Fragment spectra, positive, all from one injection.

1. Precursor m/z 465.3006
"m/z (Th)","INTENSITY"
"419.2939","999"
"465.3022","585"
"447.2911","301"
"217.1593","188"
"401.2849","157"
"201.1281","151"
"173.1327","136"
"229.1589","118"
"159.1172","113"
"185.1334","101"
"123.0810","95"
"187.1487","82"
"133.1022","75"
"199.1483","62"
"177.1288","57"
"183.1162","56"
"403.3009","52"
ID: Ion formula C30H41O4+; adduct and structure open. Observed at 6.6 min.
Fragment ions: 123.0810 C8H11O+ | 133.1022 C10H13+ | 159.1172 C12H15+ | 173.1327 C13H17+ | 183.1162 C14H15+ | 185.1334 C14H17+ | 187.1487 C14H19+ | 199.1483 C15H19+ | 201.1281 C14H17O+ | 217.1593 C15H21O+ | 229.1589 C16H21O+ | 401.2849 C29H37O+ | 403.3009 C29H39O+ | 419.2939 C29H39O2+ | 447.2911 C30H39O3+ | 465.3022 C30H41O4+ (precursor)

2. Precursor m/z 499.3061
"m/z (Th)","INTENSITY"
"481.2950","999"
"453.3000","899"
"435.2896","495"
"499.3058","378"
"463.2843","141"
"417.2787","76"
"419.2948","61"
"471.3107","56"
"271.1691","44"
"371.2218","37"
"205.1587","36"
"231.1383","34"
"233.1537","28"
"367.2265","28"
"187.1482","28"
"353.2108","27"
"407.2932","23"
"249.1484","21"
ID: Ion formula C30H43O6+; adduct and structure open. Observed at 6.6 min.
Fragment ions: 271.1691 C18H23O2+ | 417.2787 C29H37O2+ | 419.2948 C29H39O2+ | 435.2896 C29H39O3+ | 453.3000 C29H41O4+ | 463.2843 C30H39O4+ | 471.3107 C29H43O5+ | 481.2950 C30H41O5+ | 499.3058 C30H43O6+ (precursor)

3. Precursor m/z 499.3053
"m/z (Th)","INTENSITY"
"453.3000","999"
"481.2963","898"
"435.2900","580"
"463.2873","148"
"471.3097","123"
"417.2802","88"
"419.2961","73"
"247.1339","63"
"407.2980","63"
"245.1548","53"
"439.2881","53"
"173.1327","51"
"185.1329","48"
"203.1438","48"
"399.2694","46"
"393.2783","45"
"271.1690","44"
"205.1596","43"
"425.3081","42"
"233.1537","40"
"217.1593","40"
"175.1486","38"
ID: Ion formula C30H43O6+; adduct and structure open. Observed at 6.6 min.
Fragment ions: 173.1327 C13H17+ | 185.1329 C14H17+ | 203.1438 C14H19O+ | 205.1596 C14H21O+ | 217.1593 C15H21O+ | 233.1537 C15H21O2+ | 245.1548 C16H21O2+ | 247.1339 C15H19O3+ | 271.1690 C18H23O2+ | 393.2783 C27H37O2+ | 399.2694 C29H35O+ | 417.2802 C29H37O2+ | 419.2961 C29H39O2+ | 435.2900 C29H39O3+ | 453.3000 C29H41O4+ | 471.3097 C29H43O5+ | 481.2963 C30H41O5+

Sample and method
Organism or sample type: Theobroma cacao
Mass spectrometer: Orbitrap Fusion
Setting: botanical garden, adult live plants
Material: leaf
Data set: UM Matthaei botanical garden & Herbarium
